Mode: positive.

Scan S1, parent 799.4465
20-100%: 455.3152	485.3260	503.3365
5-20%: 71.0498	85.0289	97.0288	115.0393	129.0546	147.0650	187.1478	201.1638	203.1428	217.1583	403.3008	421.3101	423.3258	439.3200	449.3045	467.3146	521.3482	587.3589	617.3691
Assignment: Fragment formulas: 503.3365 C30H47O6+, 485.3260 C30H45O5+, 467.3146 C30H43O4+, 455.3152 C29H43O4+, 187.1478 C14H19+, 85.0289 C4H5O2+. C41H67O15+; most likely C41H66O15 as [M+H]+. No structure assigned. (p = 0.99). Elutes at 313 s.

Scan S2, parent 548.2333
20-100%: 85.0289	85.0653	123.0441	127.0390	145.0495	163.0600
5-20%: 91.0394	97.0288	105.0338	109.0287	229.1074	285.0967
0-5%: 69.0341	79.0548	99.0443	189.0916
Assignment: Peaks explained: 145.0495 C6H9O4+, 123.0441 C7H7O2+, 85.0289 C4H5O2+. C24H38NO13+; most likely C24H34O13 as [M+NH4]+. No structure assigned. (p = 0.99). Elutes at 291 s.

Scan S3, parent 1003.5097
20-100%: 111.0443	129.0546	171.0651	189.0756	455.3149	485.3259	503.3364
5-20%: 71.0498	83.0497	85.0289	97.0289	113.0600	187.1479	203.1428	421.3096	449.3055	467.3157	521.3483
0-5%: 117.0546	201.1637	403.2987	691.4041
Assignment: C49H79O21+; most likely C49H78O21 as [M+H]+. No structure assigned. Class: Prenol lipids. (p = 0.96). Elutes at 316 s.

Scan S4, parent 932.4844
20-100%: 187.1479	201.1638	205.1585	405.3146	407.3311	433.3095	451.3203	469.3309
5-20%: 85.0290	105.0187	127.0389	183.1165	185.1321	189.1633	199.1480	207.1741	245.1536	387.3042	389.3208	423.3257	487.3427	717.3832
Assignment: Main product ions: 469.3309 C30H45O4+, 451.3203 C30H43O3+. C45H74NO19+; most likely C45H70O19 as [M+NH4]+. No structure assigned. (p = 0.96). Elutes at 293 s.

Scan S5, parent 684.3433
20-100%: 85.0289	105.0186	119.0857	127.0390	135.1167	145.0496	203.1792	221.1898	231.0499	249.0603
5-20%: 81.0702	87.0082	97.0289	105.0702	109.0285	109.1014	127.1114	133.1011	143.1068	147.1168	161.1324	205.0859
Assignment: C30H54NO16+; most likely C30H50O16 as [M+NH4]+. No structure assigned. (p = 0.96). Elutes at 300 s.

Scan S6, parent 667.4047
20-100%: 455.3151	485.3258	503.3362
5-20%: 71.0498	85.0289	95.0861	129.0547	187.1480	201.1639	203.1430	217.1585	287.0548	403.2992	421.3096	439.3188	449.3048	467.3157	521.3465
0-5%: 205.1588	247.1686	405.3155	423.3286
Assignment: C36H59O11+; most likely C36H58O11 as [M+H]+. No structure assigned. (p = 0.99). Elutes at 291 s.

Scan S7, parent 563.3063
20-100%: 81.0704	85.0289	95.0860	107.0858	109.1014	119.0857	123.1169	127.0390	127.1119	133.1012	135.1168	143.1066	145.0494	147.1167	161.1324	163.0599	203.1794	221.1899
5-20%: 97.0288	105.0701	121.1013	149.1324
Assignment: Peaks explained: 221.1899 C15H25O+, 203.1794 C15H23+, 145.0494 C6H9O4+, 135.1168 C10H15+, 119.0857 C9H11+, 85.0289 C4H5O2+. Composition C27H47O12+; not identified further. (p = 1.00). Elutes at 294 s.

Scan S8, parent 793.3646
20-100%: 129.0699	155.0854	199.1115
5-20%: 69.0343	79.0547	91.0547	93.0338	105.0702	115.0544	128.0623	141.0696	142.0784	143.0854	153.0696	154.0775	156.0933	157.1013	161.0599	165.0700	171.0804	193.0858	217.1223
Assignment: Composition C40H57O16+; not identified further. Class: Fatty Acyls. (p = 0.98). Elutes at 301 s.
Possible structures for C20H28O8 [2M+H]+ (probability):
- Lobetyolin, CC=CC#CC#CC(O)C(C=CCCCO)OC1OC(CO)C(O)C(O)C1O, p=10%
- other, p=90%

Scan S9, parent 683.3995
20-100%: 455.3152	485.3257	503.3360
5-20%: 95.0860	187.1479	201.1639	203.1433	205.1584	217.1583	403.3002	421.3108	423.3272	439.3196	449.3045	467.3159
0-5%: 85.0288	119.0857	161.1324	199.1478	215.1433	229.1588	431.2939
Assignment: Assigned ions: 503.3360 C30H47O6+, 485.3257 C30H45O5+, 455.3152 C29H43O4+, 187.1479 C14H19+. C36H59O12+; most likely C36H58O12 as [M+H]+. No structure assigned. (p = 0.99). Elutes at 291 s.

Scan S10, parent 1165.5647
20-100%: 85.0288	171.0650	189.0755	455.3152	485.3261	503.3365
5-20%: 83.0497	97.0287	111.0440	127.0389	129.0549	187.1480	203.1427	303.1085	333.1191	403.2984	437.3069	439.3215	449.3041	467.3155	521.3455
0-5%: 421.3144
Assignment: Fragment formulas: 485.3261 C30H45O5+, 189.0755 C8H13O5+, 171.0650 C8H11O4+. Composition C55H89O26+; not identified further. (p = 0.99). Elutes at 303 s.

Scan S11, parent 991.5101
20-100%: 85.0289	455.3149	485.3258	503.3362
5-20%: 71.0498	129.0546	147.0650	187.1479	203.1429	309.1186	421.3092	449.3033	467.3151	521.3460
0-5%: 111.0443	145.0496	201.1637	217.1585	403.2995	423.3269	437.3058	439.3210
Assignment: C48H79O21+; most likely C48H78O21 as [M+H]+. No structure assigned. Class: Prenol lipids. (p = 0.99). Elutes at 291 s.

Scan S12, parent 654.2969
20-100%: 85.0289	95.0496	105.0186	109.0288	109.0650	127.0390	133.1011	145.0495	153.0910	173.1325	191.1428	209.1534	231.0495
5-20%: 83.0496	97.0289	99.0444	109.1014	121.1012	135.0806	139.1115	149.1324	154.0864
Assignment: Main product ions: 209.1534 C13H21O2+, 191.1428 C13H19O+, 173.1325 C13H17+, 127.0390 C6H7O3+, 109.0650 C7H9O+, 105.0186 C3H5O4+. C28H48NO16+; most likely C28H44O16 as [M+NH4]+. No structure assigned. (p = 0.97). Elutes at 255 s.

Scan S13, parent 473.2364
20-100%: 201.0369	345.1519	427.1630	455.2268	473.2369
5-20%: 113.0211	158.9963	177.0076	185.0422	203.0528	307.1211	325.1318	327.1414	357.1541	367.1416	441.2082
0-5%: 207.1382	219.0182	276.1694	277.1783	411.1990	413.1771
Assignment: Main product ions: 455.2268 C21H36NaO9+, 345.1519 C14H26NaO8+, 201.0369 C6H10NaO6+. C21H38NaO10+; most likely C21H38O10 as [M+Na]+. No structure assigned. (p = 0.93). Elutes at 258 s.

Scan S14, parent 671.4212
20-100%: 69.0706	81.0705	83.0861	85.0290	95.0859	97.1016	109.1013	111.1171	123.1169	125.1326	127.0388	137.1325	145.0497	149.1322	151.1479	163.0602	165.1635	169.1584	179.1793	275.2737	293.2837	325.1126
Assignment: C32H63O14+; most likely C32H62O14 as [M+H]+. No structure assigned. (p = 0.94). Elutes at 304 s.

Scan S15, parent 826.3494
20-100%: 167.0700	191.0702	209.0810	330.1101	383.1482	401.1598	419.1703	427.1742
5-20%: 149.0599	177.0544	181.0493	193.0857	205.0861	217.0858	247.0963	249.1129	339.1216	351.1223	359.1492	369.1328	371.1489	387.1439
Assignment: Fragment formulas: 427.1742 C24H27O7+, 419.1703 C22H27O8+, 401.1598 C22H25O7+, 383.1482 C22H23O6+, 209.0810 C11H13O4+, 191.0702 C11H11O3+. C39H56NO18+; most likely C39H52O18 as [M+NH4]+. No structure assigned. (p = 0.93). Elutes at 277 s.

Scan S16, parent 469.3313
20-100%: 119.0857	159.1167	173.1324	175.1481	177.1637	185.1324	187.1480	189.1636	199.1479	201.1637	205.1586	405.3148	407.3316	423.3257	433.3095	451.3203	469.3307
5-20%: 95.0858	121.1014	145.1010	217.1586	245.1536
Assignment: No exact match. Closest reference: Maslinic acid, CC1(C)CCC2(C(=O)O)CCC3(C)C(=CCC4C5(C)CC(O)C(O)C(C)(C)C5CCC43C)C2C1 ([M+H]+ 473.3625), shifted by -4.0313 (-H4). 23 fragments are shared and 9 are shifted. Ion C30H45O4+, neutral C30H44O4. The scaffold is a hypothesis. Elutes at 283 s.

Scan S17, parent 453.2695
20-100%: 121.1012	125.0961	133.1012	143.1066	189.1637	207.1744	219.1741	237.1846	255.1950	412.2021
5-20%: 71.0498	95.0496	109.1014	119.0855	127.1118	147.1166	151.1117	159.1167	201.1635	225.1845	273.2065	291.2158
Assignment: C21H41O10+; most likely C21H40O10 as [M+H]+. No structure assigned. (p = 0.91). Elutes at 247 s.

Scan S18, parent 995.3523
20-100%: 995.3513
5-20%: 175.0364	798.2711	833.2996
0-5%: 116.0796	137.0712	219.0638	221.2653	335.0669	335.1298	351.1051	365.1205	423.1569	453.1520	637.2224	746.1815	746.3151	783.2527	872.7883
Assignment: C48H60NaO21+; most likely C48H60O21 as [M+Na]+. No structure assigned. Class: Lignan glycosides. (p = 0.92). Elutes at 307 s.
Possible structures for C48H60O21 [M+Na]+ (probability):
- COc1cc(C(O)C(CO)Oc2c(OC)cc(C3OCC4C(c5cc(OC)c(OC(CO)C(O)c6ccc(OC7OC(CO)C(O)C(O)C7O)c(OC)c6)c(OC)c5)OCC34)cc2OC)ccc1O (in silico), p=8%
- COc1cc(C(O)C(CO)Oc2c(OC)cc(C3CC4OC(c5cc(OC)c(OC(CO)C(O)c6ccc(OC7OC(CO)C(O)C(O)C7O)c(OC)c6)c(OC)c5)CC4O3)cc2OC)ccc1O (in silico), p=6%
- other, p=86%

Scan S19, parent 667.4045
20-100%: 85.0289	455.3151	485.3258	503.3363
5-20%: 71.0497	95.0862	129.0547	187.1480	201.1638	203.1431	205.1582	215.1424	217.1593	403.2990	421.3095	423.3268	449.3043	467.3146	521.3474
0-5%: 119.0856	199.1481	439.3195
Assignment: Peaks explained: 503.3363 C30H47O6+, 485.3258 C30H45O5+, 455.3151 C29H43O4+, 203.1431 C14H19O+, 187.1480 C14H19+, 85.0289 C4H5O2+. C36H59O11+; most likely C36H58O11 as [M+H]+. No structure assigned. (p = 0.99). Elutes at 313 s.

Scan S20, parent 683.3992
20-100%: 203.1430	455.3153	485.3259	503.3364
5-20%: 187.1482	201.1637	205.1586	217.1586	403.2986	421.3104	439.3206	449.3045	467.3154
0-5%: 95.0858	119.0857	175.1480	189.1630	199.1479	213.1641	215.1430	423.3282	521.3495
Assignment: Fragments: 503.3364 C30H47O6+, 485.3259 C30H45O5+, 455.3153 C29H43O4+, 217.1586 C15H21O+, 203.1430 C14H19O+, 187.1482 C14H19+. C36H59O12+; most likely C36H58O12 as [M+H]+. No structure assigned. (p = 0.99). Elutes at 316 s.

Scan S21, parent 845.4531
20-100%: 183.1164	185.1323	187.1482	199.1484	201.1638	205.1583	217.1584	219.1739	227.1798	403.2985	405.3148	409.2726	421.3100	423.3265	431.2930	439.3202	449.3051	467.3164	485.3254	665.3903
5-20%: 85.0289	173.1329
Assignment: Main product ions: 467.3164 C30H43O4+, 449.3051 C30H41O3+, 421.3100 C29H41O2+, 405.3148 C29H41O+, 403.2985 C29H39O+, 187.1482 C14H19+. C42H69O17+; most likely C42H68O17 as [M+H]+. No structure assigned. (p = 0.98). Elutes at 257 s.

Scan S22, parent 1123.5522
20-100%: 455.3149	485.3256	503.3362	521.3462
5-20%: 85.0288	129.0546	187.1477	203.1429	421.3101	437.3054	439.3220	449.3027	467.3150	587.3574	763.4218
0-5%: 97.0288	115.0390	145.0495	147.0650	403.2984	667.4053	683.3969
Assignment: Assigned ions: 503.3362 C30H47O6+, 485.3256 C30H45O5+. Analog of Deapi-platycodin D3 (CC1OC(OC2C(OC(=O)C34CCC(C)(C)CC3C3=CCC5C6(C)CC(O)C(OC7OC(COC8OC(CO)C(O)C(O)C8O)C(O)C(O)C7O)C(CO)(CO)C6CCC5(C)C3(C)CC4O)OCC(O)C2O)C(O)C(O)C1OC1OCC(O)C(O)C1O); mass difference -132.0423, -C5H8O4. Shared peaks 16, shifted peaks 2. Formula C53H86O25, [M+H]+. The formula is firmer than the structure. Elutes at 291 s.

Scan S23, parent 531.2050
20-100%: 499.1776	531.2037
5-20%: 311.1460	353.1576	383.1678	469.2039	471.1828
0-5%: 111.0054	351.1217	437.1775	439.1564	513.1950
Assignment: C22H36NaO13+; most likely C22H36O13 as [M+Na]+. No structure assigned. (p = 0.99). Elutes at 307 s.

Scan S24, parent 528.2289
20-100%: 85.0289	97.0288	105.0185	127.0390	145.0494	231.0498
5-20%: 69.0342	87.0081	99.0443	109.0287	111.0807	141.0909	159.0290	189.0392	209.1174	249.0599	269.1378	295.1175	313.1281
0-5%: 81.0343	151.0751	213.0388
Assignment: Fragments: 231.0498 C9H11O7+, 145.0494 C6H9O4+, 127.0390 C6H7O3+, 105.0185 C3H5O4+, 97.0288 C5H5O2+, 85.0289 C4H5O2+. C21H38NO14+; most likely C21H34O14 as [M+NH4]+. No structure assigned. (p = 0.99). Elutes at 270 s.

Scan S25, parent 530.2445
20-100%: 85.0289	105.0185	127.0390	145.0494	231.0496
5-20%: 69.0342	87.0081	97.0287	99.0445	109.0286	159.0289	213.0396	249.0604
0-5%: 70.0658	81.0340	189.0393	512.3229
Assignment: Assigned ions: 231.0496 C9H11O7+, 145.0494 C6H9O4+, 127.0390 C6H7O3+, 109.0286 C6H5O2+, 105.0185 C3H5O4+, 85.0289 C4H5O2+. C21H40NO14+; most likely C21H36O14 as [M+NH4]+. No structure assigned. (p = 0.96). Elutes at 287 s.

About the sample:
Source: Platycodon grandiflorus
Instrument: Orbitrap Fusion
Study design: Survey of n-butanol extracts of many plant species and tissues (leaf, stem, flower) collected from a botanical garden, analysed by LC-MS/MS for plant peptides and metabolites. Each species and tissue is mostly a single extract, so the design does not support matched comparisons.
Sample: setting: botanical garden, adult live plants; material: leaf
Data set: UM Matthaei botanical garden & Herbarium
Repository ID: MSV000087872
